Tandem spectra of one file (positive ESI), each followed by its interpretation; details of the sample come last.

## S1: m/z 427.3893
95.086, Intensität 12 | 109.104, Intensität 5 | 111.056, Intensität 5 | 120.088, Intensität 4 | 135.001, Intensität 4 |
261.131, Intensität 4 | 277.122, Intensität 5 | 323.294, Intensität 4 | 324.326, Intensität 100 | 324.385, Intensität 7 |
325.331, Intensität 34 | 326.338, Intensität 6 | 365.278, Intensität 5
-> Likely formula C25H50N2O3 ([M+H]+, ion C25H51N2O3+). Class: Carboxylic acids and derivatives. Confidence 0.98. Observed at 7.5 min.
Chance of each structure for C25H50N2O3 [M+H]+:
carboxymethyl-dimethyl-[3-(octadecanoylamino)propyl]azanium, CCCCCCCCCCCCCCCCCC(=O)NCCC[N+](C)(C)CC(=O)[O-] (38%)
CC(C)CCCCCCCCCCCCCCC(=O)NCCC[N+](C)(C)CC(=O)[O-] (4%)
not listed (58%)
Peak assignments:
95.086 C7H11+
323.294 C21H39O2+ (C4H12N2O lost)
324.326 C21H42NO+ (C4H9NO2 lost)

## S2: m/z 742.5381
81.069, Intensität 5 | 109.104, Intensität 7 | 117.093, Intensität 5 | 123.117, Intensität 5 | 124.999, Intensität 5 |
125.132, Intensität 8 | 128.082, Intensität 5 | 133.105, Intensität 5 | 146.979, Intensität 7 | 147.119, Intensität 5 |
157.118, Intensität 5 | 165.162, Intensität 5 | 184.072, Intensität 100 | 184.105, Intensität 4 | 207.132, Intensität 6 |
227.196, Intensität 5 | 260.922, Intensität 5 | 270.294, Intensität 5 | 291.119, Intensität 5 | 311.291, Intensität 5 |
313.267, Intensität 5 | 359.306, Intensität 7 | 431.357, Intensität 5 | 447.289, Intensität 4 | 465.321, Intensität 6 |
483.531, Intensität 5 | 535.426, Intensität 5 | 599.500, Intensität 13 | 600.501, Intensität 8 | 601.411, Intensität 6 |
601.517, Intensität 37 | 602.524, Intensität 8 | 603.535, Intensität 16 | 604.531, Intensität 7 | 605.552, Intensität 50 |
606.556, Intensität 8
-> Ion formula C41H77NO8P+; adduct and structure open. Confidence 0.97. Observed at 9.7 min.
Peak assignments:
81.069 C6H9+
123.117 C9H15+
124.999 C2H6O4P+
125.132 C9H17+
291.119 C9H24O8P+
447.289 C23H44O6P+
535.426 C33H60O3P+
599.500 C39H67O4+ (C2H10NO4P lost)
600.501 C38H66NO4+ (C3H11O4P lost)
601.517 C39H69O4+ (C2H8NO4P lost)
602.524 C35H73NO4P+ (C6H4O4 lost)
603.535 C39H71O4+ (C2H6NO4P lost)
604.531 C38H70NO4+ (C3H7O4P lost)
605.552 C39H73O4+ (C2H4NO4P lost)

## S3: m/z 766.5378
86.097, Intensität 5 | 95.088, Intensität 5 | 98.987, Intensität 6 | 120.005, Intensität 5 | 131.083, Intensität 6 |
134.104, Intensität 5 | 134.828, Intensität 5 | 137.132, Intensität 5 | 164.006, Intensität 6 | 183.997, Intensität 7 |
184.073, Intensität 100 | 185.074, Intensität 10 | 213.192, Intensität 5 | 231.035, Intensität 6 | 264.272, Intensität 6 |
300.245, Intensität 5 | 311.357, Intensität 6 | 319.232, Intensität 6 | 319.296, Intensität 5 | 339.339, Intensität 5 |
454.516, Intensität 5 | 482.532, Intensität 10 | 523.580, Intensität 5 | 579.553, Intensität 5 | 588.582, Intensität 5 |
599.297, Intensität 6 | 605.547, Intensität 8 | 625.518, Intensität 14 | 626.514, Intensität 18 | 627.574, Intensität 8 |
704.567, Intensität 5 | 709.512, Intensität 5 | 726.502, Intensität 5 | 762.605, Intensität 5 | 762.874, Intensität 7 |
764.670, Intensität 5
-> Tentative composition C43H77NO8P+. Class: Glycerophospholipids. Confidence 0.78. Observed at 10.4 min.
Peak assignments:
86.097 C5H12N+
137.132 C10H17+
579.553 C41H71O+ (C2H6NO7P lost)
605.547 C39H73O4+ (C4H4NO4P lost)
625.518 C41H69O4+ (C2H8NO4P lost)
627.574 C42H75O3+ (CH2NO5P lost)
709.512 C41H74O7P+ (C2H3NO lost)
726.502 C40H73NO8P+ (C3H4 lost)

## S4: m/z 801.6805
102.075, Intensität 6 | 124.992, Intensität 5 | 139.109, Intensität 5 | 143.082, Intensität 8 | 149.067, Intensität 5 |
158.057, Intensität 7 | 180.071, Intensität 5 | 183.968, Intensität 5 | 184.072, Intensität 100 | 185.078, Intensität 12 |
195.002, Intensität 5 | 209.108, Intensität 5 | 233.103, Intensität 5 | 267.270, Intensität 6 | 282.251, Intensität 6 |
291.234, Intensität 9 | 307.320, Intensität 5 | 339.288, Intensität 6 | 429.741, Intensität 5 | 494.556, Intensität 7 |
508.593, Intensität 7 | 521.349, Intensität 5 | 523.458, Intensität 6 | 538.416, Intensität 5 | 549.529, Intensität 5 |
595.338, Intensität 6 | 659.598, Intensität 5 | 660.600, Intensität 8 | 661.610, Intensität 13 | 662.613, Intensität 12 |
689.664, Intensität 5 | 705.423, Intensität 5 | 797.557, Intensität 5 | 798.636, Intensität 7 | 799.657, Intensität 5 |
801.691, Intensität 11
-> Fragments are those of a sphingomyelin. Mass fits SM 41:1;O2, C46H93N2O6P, as [M+H]+. Observed at 11.5 min.
Peak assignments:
143.082 C6H11N2O2+
158.057 C3H13NO4P+
233.103 C9H18N2O3P+
339.288 C21H39O3+
523.458 C28H64N2O4P+
689.664 C41H90N2O3P+ (C5H4O3 lost)
801.691 C46H94N2O6P+ (precursor)

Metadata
Instrument: maXis
Sample metadata: run type: blank
Project: WinCF pH Experiments
MassIVE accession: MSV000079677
